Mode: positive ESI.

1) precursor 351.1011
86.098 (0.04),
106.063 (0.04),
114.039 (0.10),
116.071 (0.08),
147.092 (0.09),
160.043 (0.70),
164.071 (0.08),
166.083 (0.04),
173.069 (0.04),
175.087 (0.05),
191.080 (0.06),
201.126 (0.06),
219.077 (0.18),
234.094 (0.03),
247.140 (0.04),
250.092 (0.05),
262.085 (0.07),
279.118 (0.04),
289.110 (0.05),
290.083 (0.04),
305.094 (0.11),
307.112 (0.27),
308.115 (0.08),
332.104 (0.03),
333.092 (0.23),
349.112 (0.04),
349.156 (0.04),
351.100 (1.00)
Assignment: Likely formula C16H18N2O5S ([M+H]+, ion C16H19N2O5S+). (p = 0.94). Retention time: 113 s.
Structure candidates for C16H18N2O5S [M+H]+, most likely first: CC1(C)SC2C(NC(=O)C(O)c3ccccc3)C(=O)N2C1C(=O)O, p=0.10 | other, p=0.90
Annotated peaks: m/z 86.098 C5H12N+ | m/z 116.071 C5H10NO2+ | m/z 147.092 C9H11N2+ | m/z 160.043 C6H10NO2S+ | m/z 164.071 C9H10NO2+ | m/z 173.069 C10H9N2O+ | m/z 175.087 C10H11N2O+ | m/z 191.080 C10H11N2O2+ | m/z 201.126 C14H17O+ | m/z 234.094 C13H16NOS+ | m/z 250.092 C13H16NO2S+ | m/z 279.118 C14H19N2O2S+ (loss of C2O3) | m/z 289.110 C16H17O5+ (loss of H2N2S) | m/z 290.083 C15H16NO3S+ (loss of CH3NO2) | m/z 305.094 C15H17N2O3S+ (loss of CH2O2) | m/z 307.112 C15H19N2O3S+ (loss of CO2) | m/z 333.092 C16H17N2O4S+ (loss of H2O) | m/z 351.100 precursor

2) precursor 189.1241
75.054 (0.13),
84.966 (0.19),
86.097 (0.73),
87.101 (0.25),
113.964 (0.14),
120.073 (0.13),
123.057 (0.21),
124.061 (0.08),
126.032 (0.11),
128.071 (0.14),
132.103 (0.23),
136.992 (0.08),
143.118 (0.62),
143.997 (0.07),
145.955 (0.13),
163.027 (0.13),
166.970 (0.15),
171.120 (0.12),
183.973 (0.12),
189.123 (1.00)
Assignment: Likely formula C8H16N2O3 ([M+H]+, ion C8H17N2O3+). (p = 0.94). Retention time: 61 s.
Structure candidates for C8H16N2O3 [M+H]+, most likely first: Gly-Leu, CC(C)CC(NC(=O)CN)C(=O)O, p=0.29 | Gly-Ile, CCC(C)C(NC(=O)CN)C(=O)O, p=0.13 | other, p=0.58
Annotated peaks: m/z 75.054 C2H7N2O+ | m/z 86.097 C5H12N+ | m/z 123.057 C6H7N2O+ (loss of C2H10O2) | m/z 128.071 C6H10NO2+ (loss of C2H7NO) | m/z 132.103 C6H14NO2+ (loss of C2H3NO) | m/z 143.118 C7H15N2O+ (loss of CH2O2) | m/z 189.123 precursor

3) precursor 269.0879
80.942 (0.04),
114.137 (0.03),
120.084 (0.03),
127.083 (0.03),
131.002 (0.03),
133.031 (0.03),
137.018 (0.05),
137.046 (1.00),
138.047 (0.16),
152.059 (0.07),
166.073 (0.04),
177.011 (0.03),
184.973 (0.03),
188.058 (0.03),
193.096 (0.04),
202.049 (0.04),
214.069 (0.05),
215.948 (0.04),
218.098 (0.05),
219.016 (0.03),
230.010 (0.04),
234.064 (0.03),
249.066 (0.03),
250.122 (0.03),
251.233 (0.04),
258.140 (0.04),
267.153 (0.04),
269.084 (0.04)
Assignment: Likely formula C10H12N4O5 ([M+H]+, ion C10H13N4O5+). (p = 0.90). Retention time: 65 s.
Structure candidates for C10H12N4O5 [M+H]+, most likely first: Allopurinol riboside, OCC1OC(n2ncc3c(O)ncnc32)C(O)C1O, p=0.22 | Inosine, O=c1nc[nH]c2c1ncn2C1OC(CO)C(O)C1O, p=0.09 | other, p=0.69
Annotated peaks: m/z 137.018 C2H5N2O5+ | m/z 137.046 C5H5N4O+

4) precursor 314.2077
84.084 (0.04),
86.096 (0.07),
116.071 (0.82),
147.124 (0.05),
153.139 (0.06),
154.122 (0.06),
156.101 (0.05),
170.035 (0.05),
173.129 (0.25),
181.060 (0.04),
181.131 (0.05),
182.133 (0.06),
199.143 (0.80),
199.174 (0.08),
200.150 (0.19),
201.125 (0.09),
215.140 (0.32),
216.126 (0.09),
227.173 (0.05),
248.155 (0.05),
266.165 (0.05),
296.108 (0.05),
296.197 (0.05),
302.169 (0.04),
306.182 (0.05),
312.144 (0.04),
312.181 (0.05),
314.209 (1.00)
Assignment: Likely formula C15H27N3O4 ([M+H]+, ion C15H28N3O4+). (p = 0.91). Retention time: 119 s.
Annotated peaks: m/z 86.096 C5H12N+ | m/z 116.071 C5H10NO2+ | m/z 153.139 C9H17N2+ | m/z 154.122 C9H16NO+ | m/z 156.101 C8H14NO2+ | m/z 173.129 C8H17N2O2+ | m/z 199.143 C10H19N2O2+ | m/z 215.140 C10H19N2O3+ (loss of C5H9NO) | m/z 227.173 C12H23N2O2+ (loss of C3H5NO2) | m/z 296.197 C15H26N3O3+ (loss of H2O) | m/z 314.209 precursor

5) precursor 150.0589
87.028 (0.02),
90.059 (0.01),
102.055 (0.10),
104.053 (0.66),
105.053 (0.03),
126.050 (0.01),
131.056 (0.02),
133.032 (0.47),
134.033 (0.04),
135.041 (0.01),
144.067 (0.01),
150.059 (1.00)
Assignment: Best structure, with high confidence: Methionine, CSCCC(N)C(=O)O (C5H11NO2S, [M+H]+). (p = 0.91). Retention time: 18 s.
Structure candidates for C5H11NO2S [M+H]+, most likely first: Methionine, CSCCC(N)C(=O)O, p=0.91 | other, p=0.09
Annotated peaks: m/z 102.055 C4H8NO2+ (loss of CH4S) | m/z 104.053 C4H10NS+ (loss of CH2O2) | m/z 133.032 C5H9O2S+ (loss of NH3) | m/z 150.059 precursor

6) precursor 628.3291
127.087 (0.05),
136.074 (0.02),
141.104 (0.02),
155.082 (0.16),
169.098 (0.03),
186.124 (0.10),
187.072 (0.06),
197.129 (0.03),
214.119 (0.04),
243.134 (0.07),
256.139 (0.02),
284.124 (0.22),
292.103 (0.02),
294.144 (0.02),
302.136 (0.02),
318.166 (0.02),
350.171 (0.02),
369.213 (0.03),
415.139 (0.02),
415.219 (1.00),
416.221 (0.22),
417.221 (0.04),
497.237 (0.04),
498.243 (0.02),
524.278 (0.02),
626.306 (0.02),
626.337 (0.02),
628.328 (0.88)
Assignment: Likely formula C27H45N7O10 ([M+H]+, ion C27H46N7O10+). (p = 0.97). Retention time: 143 s.
Structure candidates for C27H45N7O10 [M+H]+, most likely first: CCC(C)C(NC(=O)C(CCC(=O)O)NC(=O)CNC(=O)C1CCCN1C(=O)C(NC(=O)C(N)CC(N)=O)C(C)C)C(=O)O (in silico), p=0.08 | CC(C)CC(NC(=O)C(CCC(=O)O)NC(=O)CNC(=O)C1CCCN1C(=O)C(NC(=O)C(N)CC(N)=O)C(C)C)C(=O)O (in silico), p=0.03 | other, p=0.89
Annotated peaks: m/z 127.087 C6H11N2O+ | m/z 155.082 C7H11N2O2+ | m/z 186.124 C8H16N3O2+ | m/z 214.119 C9H16N3O3+ | m/z 628.328 precursor

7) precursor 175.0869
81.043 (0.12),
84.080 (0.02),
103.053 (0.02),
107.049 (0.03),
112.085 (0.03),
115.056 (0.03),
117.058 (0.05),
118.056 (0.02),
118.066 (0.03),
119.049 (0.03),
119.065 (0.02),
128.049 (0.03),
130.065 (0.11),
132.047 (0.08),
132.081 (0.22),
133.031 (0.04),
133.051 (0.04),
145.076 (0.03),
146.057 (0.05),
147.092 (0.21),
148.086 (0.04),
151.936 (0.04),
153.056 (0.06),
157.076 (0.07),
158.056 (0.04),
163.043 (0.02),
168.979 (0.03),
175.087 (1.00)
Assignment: Ion formula C10H11N2O+; adduct and structure open. (p = 0.99). Retention time: 120 s.
Annotated peaks: m/z 81.043 C4H5N2+ (loss of C6H6O) | m/z 103.053 C8H7+ (loss of C2H4N2O) | m/z 107.049 C7H7O+ (loss of C3H4N2) | m/z 115.056 C9H7+ (loss of CH4N2O) | m/z 118.066 C8H8N+ (loss of C2H3NO) | m/z 119.049 C8H7O+ (loss of C2H4N2) | m/z 128.049 C9H6N+ (loss of CH5NO) | m/z 130.065 C9H8N+ (loss of CH3NO) | m/z 132.081 C9H10N+ (loss of HNCO) | m/z 145.076 C9H9N2+ (loss of CH2O) | m/z 147.092 C9H11N2+ (loss of CO) | m/z 157.076 C10H9N2+ (loss of H2O) | m/z 175.087 precursor

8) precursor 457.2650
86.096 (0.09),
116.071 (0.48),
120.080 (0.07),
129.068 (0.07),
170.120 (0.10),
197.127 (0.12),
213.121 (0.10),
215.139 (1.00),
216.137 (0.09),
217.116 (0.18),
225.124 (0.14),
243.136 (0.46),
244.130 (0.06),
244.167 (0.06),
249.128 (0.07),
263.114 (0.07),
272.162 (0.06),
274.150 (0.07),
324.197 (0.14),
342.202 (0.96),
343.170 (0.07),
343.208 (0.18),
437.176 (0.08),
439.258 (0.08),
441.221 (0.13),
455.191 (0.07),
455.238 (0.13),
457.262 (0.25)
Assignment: Likely formula C21H36N4O7 ([M+H]+, ion C21H37N4O7+). (p = 0.95). Retention time: 161 s.
Structure candidates for C21H36N4O7 [M+H]+, most likely first: CC(C)CC(NC(=O)C(N)CCC(=O)O)C(=O)NC(C(=O)N1CCCC1C(=O)O)C(C)C (in silico), p=0.07 | CCC(C)C(NC(=O)C(N)CCC(=O)O)C(=O)NC(C(=O)N1CCCC1C(=O)O)C(C)C (in silico), p=0.06 | other, p=0.87
Annotated peaks: m/z 86.096 C5H12N+ | m/z 116.071 C5H10NO2+ | m/z 120.080 C8H10N+ | m/z 197.127 C10H17N2O2+ | m/z 215.139 C10H19N2O3+ | m/z 216.137 C14H18NO+ | m/z 217.116 C9H17N2O4+ | m/z 225.124 C11H17N2O3+ | m/z 244.130 C10H18N3O4+ | m/z 244.167 C11H22N3O3+ | m/z 249.128 C18H17O+ | m/z 263.114 C11H19O7+ | m/z 272.162 C12H22N3O4+ | m/z 342.202 C16H28N3O5+ | m/z 439.258 C21H35N4O6+ (loss of H2O) | m/z 457.262 precursor

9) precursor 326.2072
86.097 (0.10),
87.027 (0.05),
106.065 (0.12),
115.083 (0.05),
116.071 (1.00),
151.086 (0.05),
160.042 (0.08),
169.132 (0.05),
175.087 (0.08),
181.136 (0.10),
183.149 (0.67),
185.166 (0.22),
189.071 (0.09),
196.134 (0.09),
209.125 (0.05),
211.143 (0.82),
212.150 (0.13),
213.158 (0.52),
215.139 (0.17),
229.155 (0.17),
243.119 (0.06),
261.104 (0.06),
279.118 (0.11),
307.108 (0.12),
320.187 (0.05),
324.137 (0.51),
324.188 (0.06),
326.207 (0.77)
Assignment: Likely formula C16H27N3O4 ([M+H]+, ion C16H28N3O4+). (p = 0.91). Retention time: 130 s.
Structure candidates for C16H27N3O4 [M+H]+, most likely first: Pro-Ile-Pro, CCC(C)C(NC(=O)C1CCCN1)C(=O)N1CCCC1C(=O)O, p=0.21 | Pro-Leu-Pro, CC(C)CC(NC(=O)C1CCCN1)C(=O)N1CCCC1C(=O)O, p=0.11 | Ile-Pro-Pro, CCC(C)C(N)C(=O)N1CCCC1C(=O)N1CCCC1C(=O)O, p=0.07 | other, p=0.61
Annotated peaks: m/z 86.097 C5H12N+ | m/z 106.065 C7H8N+ | m/z 116.071 C5H10NO2+ | m/z 151.086 C8H11N2O+ | m/z 169.132 C9H17N2O+ | m/z 175.087 C10H11N2O+ | m/z 183.149 C10H19N2O+ | m/z 185.166 C10H21N2O+ | m/z 196.134 C11H18NO2+ | m/z 211.143 C11H19N2O2+ | m/z 213.158 C11H21N2O2+ | m/z 215.139 C10H19N2O3+ | m/z 229.155 C11H21N2O3+ (loss of C5H7NO) | m/z 326.207 precursor

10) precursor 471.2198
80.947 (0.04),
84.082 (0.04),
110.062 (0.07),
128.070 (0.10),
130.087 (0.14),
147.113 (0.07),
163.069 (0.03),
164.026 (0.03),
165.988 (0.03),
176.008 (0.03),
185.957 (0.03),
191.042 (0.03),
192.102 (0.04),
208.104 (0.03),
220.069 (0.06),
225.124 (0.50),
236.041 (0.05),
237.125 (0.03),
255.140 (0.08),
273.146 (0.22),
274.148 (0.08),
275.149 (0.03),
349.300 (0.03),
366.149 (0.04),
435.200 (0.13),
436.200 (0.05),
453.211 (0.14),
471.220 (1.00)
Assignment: Ion formula C18H35N2O12+; adduct and structure open. (p = 0.99). Retention time: 16 s.
Annotated peaks: m/z 84.082 C5H10N+ | m/z 110.062 C6H8NO+ | m/z 128.070 C6H10NO2+ | m/z 130.087 C6H12NO2+ | m/z 147.113 C6H15N2O2+ | m/z 192.102 C11H14NO2+ | m/z 225.124 C11H17N2O3+ | m/z 236.041 C7H10NO8+ | m/z 237.125 C12H17N2O3+ | m/z 255.140 C17H19O2+ | m/z 435.200 C18H31N2O10+ (loss of 2 H2O) | m/z 453.211 C18H33N2O11+ (loss of H2O) | m/z 471.220 precursor

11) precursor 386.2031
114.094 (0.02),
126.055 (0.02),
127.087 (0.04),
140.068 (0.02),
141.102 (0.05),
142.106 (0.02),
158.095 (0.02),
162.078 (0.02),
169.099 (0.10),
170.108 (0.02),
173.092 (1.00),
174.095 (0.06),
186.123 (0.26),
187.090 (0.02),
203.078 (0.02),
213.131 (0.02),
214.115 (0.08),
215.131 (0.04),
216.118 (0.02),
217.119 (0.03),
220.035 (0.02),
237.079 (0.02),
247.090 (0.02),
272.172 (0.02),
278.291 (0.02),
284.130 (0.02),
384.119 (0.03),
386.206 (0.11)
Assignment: Likely formula C16H27N5O6 ([M+H]+, ion C16H28N5O6+). (p = 0.92). Retention time: 95 s.
Structure candidates for C16H27N5O6 [M+H]+, most likely first: CC(C)C(NC(=O)C(N)CC(N)=O)C(=O)N1CCCC1C(=O)NCC(=O)O (in silico), p=0.18 | other, p=0.82
Annotated peaks: m/z 141.102 C7H13N2O+ | m/z 169.099 C8H13N2O2+ | m/z 173.092 C7H13N2O3+ | m/z 186.123 C8H16N3O2+ | m/z 386.206 precursor

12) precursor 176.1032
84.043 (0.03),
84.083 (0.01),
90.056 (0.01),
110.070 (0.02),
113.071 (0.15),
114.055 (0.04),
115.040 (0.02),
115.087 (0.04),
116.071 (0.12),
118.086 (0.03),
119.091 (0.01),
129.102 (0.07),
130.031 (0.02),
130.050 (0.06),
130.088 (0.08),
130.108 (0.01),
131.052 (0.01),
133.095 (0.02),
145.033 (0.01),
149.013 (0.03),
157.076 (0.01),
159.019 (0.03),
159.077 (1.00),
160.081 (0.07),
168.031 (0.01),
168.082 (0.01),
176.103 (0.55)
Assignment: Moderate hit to Citrulline, NC(=O)NCCCC(N)C(=O)O; C6H13N3O3 as [M+H]+. The formula is firmer than the structure. Retention time: 18 s.
Annotated peaks: m/z 113.071 C5H9N2O+ (loss of CH5NO2) | m/z 114.055 C5H8NO2+ (loss of CH6N2O) | m/z 115.087 C5H11N2O+ (loss of CH3NO2) | m/z 116.071 C5H10NO2+ (loss of CH4N2O) | m/z 159.077 C6H11N2O3+ (loss of NH3) | m/z 176.103 precursor

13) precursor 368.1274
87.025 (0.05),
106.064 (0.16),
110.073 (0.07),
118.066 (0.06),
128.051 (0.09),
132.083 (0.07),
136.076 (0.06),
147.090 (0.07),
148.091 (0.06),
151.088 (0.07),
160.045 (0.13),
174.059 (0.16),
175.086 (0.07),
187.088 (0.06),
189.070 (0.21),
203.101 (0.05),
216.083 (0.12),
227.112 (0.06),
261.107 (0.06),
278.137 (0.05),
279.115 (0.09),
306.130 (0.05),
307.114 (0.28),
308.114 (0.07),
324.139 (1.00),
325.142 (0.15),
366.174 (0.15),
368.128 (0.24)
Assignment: Likely formula C16H21N3O5S ([M+H]+, ion C16H22N3O5S+). (p = 0.94). Retention time: 99 s.
Structure candidates for C16H21N3O5S [M+H]+, most likely first: CC1(C)SC(C(NC(=O)C(N)c2ccccc2)C(=O)O)NC1C(=O)O, p=0.51 | other, p=0.49
Annotated peaks: m/z 87.025 C4H7S+ | m/z 106.064 C7H8N+ | m/z 118.066 C8H8N+ | m/z 132.083 C6H14NS+ | m/z 136.076 C8H10NO+ | m/z 148.091 C5H14N3S+ | m/z 151.088 C5H15N2OS+ | m/z 174.059 C7H12NO2S+ | m/z 175.086 C10H11N2O+ | m/z 203.101 C8H15N2O4+ | m/z 216.083 C13H14NS+ | m/z 227.112 C12H19O2S+ | m/z 261.107 C14H17N2OS+ | m/z 278.137 C15H20NO4+ (loss of CH2N2OS) | m/z 279.115 C14H19N2O2S+ (loss of C2H3NO3) | m/z 306.130 C15H20N3O2S+ (loss of CH2O3) | m/z 307.114 C15H19N2O3S+ (loss of CH3NO2) | m/z 324.139 C15H22N3O3S+ (loss of CO2) | m/z 368.128 precursor

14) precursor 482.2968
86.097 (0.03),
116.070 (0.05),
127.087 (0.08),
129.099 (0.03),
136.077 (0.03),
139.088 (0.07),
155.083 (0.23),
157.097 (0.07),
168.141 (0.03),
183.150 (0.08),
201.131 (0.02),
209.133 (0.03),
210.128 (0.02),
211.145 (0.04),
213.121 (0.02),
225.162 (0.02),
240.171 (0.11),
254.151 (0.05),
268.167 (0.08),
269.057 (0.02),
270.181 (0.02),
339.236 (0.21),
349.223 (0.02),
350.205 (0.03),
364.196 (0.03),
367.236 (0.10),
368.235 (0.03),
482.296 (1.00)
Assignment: Likely formula C23H39N5O6 ([M+H]+, ion C23H40N5O6+). (p = 0.96). Retention time: 144 s.
Annotated peaks: m/z 86.097 C5H12N+ | m/z 116.070 C5H10NO2+ | m/z 127.087 C6H11N2O+ | m/z 139.088 C7H11N2O+ | m/z 155.083 C7H11N2O2+ | m/z 157.097 C7H13N2O2+ | m/z 183.150 C10H19N2O+ | m/z 209.133 C16H17+ | m/z 210.128 C15H16N+ | m/z 211.145 C11H19N2O2+ | m/z 213.121 C5H17N4O5+ | m/z 225.162 C17H21+ | m/z 240.171 C12H22N3O2+ | m/z 268.167 C13H22N3O3+ | m/z 270.181 C13H24N3O3+ | m/z 349.223 C18H29N4O3+ | m/z 364.196 C17H26N5O4+ | m/z 367.236 C18H31N4O4+ | m/z 368.235 C22H30N3O2+ | m/z 482.296 precursor

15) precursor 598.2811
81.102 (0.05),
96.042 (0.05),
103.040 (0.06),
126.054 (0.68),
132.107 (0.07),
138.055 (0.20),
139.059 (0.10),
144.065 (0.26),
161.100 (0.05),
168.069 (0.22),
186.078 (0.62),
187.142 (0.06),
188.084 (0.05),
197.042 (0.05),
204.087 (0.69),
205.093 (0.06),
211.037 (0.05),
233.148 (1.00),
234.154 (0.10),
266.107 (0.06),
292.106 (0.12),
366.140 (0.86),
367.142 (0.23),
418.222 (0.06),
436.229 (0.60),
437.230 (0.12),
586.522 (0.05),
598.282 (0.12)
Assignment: Likely formula C24H43N3O14 ([M+H]+, ion C24H44N3O14+). (p = 0.96). Retention time: 95 s.
Structure candidates for C24H43N3O14 [M+H]+, most likely first: CCC(C)C(NC(=O)C(N)C(C)OC1OC(CO)C(O)C(OC2OC(CO)C(O)C(O)C2O)C1NC(C)=O)C(=O)O (in silico), p=0.11 | CC(=O)NC1C(OC(C)C(N)C(=O)NC(CC(C)C)C(=O)O)OC(CO)C(O)C1OC1OC(CO)C(O)C(O)C1O (in silico), p=0.04 | other, p=0.85
Annotated peaks: m/z 103.040 C4H7O3+ | m/z 126.054 C6H8NO2+ | m/z 138.055 C7H8NO2+ | m/z 144.065 C6H10NO3+ | m/z 187.142 C9H19N2O2+ | m/z 204.087 C8H14NO5+ | m/z 233.148 C10H21N2O4+ | m/z 366.140 C14H24NO10+ | m/z 436.229 C18H34N3O9+ | m/z 598.282 precursor

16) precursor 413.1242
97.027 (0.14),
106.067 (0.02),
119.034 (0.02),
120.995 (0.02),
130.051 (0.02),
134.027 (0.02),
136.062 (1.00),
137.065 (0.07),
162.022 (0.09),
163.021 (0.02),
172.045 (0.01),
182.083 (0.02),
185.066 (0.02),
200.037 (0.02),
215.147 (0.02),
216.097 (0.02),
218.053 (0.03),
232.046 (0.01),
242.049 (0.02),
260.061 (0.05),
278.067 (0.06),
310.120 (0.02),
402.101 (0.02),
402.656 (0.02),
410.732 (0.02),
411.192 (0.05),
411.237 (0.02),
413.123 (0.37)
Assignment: Likely formula C15H20N6O6S ([M+H]+, ion C15H21N6O6S+). (p = 0.95). Retention time: 97 s.
Structure candidates for C15H20N6O6S [M+H]+, most likely first: CC(=O)NC(CSCC1OC(n2cnc3c(N)ncnc32)C(O)C1O)C(=O)O (in silico), p=0.22 | other, p=0.78
Annotated peaks: m/z 136.062 C5H6N5+ | m/z 162.022 C5H8NO3S+ | m/z 413.123 precursor

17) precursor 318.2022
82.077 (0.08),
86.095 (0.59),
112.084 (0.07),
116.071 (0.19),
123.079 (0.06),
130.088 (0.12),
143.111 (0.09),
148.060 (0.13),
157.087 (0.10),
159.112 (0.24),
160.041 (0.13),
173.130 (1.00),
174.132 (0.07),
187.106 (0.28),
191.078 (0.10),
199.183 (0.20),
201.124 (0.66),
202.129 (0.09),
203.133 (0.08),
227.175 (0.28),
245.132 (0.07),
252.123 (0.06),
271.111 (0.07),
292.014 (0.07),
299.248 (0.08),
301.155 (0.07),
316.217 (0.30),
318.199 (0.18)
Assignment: Likely formula C14H27N3O5 ([M+H]+, ion C14H28N3O5+). (p = 0.94). Retention time: 129 s.
Annotated peaks: m/z 86.095 C5H12N+ | m/z 116.071 C5H10NO2+ | m/z 148.060 C5H10NO4+ | m/z 157.087 C8H13O3+ | m/z 159.112 C7H15N2O2+ | m/z 160.041 C9H6NO2+ | m/z 173.130 C8H17N2O2+ | m/z 187.106 C8H15N2O3+ | m/z 201.124 C9H17N2O3+ | m/z 227.175 C12H23N2O2+ (loss of C2H5NO3) | m/z 318.199 precursor

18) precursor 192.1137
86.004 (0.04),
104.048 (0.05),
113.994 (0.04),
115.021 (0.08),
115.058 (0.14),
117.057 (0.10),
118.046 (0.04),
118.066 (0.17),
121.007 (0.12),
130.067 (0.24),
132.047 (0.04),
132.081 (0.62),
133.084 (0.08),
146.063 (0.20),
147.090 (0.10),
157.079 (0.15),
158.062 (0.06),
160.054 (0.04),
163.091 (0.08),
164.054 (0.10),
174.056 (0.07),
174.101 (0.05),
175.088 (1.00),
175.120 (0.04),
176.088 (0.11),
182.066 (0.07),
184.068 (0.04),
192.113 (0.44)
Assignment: Ion formula C10H14N3O+; adduct and structure open. This ion alone may not settle the call. (p = 0.93). Retention time: 122 s.
Annotated peaks: m/z 104.048 C7H6N+ (loss of C3H8N2O) | m/z 118.066 C8H8N+ (loss of C2H6N2O) | m/z 130.067 C9H8N+ (loss of CH6N2O) | m/z 132.081 C9H10N+ (loss of CH4N2O) | m/z 147.090 C9H11N2+ (loss of CH3NO) | m/z 174.101 C10H12N3+ (loss of H2O) | m/z 175.088 C10H11N2O+ (loss of NH3) | m/z 192.113 precursor

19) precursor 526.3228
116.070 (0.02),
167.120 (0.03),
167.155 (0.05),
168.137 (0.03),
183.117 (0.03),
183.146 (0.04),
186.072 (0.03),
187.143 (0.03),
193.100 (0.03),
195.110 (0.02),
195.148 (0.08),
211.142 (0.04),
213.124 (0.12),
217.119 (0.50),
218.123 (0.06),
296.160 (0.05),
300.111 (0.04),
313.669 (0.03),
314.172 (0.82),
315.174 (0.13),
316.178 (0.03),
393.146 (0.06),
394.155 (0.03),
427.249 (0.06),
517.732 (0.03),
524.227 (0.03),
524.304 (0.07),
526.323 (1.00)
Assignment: Likely formula C25H43N5O7 ([M+H]+, ion C25H44N5O7+). Likely class: Polypeptides. (p = 0.96). Retention time: 136 s.
Structure candidates for C25H43N5O7 [M+H]+, most likely first: CCC(C)C(NC(=O)C(N)C(C)C)C(=O)N1CCCC1C(=O)N1CCCC1C(=O)NC(C(=O)O)C(C)O (in silico), p=0.10 | CC(C)CC(NC(=O)C(N)C(C)C)C(=O)N1CCCC1C(=O)N1CCCC1C(=O)NC(C(=O)O)C(C)O (in silico), p=0.07 | other, p=0.83
Annotated peaks: m/z 167.155 C10H19N2+ | m/z 213.124 C10H17N2O3+ | m/z 217.119 C9H17N2O4+ | m/z 296.160 C14H22N3O4+ | m/z 300.111 C13H18NO7+ | m/z 314.172 C14H24N3O5+ | m/z 526.323 precursor

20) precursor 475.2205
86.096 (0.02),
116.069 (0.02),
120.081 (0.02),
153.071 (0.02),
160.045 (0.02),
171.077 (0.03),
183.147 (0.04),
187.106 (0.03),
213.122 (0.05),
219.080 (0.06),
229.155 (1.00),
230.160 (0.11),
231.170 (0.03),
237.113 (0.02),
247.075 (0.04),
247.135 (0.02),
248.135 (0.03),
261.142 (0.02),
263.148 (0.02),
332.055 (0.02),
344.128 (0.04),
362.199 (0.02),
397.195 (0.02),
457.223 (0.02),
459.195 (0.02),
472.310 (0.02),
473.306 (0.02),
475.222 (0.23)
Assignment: Likely formula C20H34N4O7S ([M+H]+, ion C20H35N4O7S+). (p = 0.94). Retention time: 165 s.
Structure candidates for C20H34N4O7S [M+H]+, most likely first: CCC(C)C(NC(=O)C1CCCN1C(=O)C(CCSC)NC(=O)C(N)CC(=O)O)C(=O)O (in silico), p=0.12 | CSCCC(NC(=O)C(N)CC(=O)O)C(=O)N1CCCC1C(=O)NC(CC(C)C)C(=O)O (in silico), p=0.04 | other, p=0.84
Annotated peaks: m/z 213.122 C10H17N2O3+ | m/z 229.155 C11H21N2O3+ | m/z 475.222 precursor

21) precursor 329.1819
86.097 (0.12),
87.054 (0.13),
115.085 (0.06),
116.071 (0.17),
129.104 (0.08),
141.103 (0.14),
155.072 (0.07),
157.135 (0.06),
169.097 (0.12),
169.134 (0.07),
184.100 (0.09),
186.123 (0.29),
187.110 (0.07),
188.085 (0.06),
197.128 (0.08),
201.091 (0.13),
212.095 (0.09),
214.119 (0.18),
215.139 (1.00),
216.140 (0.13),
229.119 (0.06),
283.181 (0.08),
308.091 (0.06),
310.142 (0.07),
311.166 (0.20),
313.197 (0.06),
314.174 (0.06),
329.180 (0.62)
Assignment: Likely formula C14H24N4O5 ([M+H]+, ion C14H25N4O5+). (p = 0.95). Retention time: 100 s.
Annotated peaks: m/z 86.097 C5H12N+ | m/z 87.054 C3H7N2O+ | m/z 115.085 C5H11N2O+ | m/z 116.071 C5H10NO2+ | m/z 129.104 C6H13N2O+ | m/z 141.103 C7H13N2O+ | m/z 155.072 C8H11O3+ | m/z 157.135 C8H17N2O+ | m/z 169.097 C8H13N2O2+ | m/z 169.134 C9H17N2O+ | m/z 186.123 C8H16N3O2+ | m/z 197.128 C10H17N2O2+ | m/z 214.119 C9H16N3O3+ | m/z 215.139 C10H19N2O3+ | m/z 229.119 C10H17N2O4+ | m/z 329.180 precursor

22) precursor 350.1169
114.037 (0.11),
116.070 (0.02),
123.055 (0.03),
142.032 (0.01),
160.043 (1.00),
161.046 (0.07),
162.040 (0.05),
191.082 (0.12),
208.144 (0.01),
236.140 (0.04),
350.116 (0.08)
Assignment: Likely formula C16H19N3O4S ([M+H]+, ion C16H20N3O4S+). (p = 0.99). Retention time: 144 s.
Structure candidates for C16H19N3O4S [M+H]+, most likely first: Ampicillin, CC1(C)SC2C(NC(=O)C(N)c3ccccc3)C(=O)N2C1C(=O)O, p=0.30 | CC1(C)SC(C2NC(=O)C(c3ccccc3)NC2=O)NC1C(=O)O, p=0.13 | other, p=0.57
Annotated peaks: m/z 114.037 C5H8NS+ | m/z 160.043 C6H10NO2S+ | m/z 191.082 C10H11N2O2+ | m/z 350.116 precursor

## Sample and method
Sample origin: Mus musculus
Instrument: maXis
Preparation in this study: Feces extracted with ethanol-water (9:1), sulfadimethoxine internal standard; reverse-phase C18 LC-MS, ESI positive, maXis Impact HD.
Time: 6 months
Extract: ethanol-water (9:1)
Material: feces
Strain: C57Bl/6
Health: NASH, obesity, ABX
Treatment: high-fat diet
Antibiotics: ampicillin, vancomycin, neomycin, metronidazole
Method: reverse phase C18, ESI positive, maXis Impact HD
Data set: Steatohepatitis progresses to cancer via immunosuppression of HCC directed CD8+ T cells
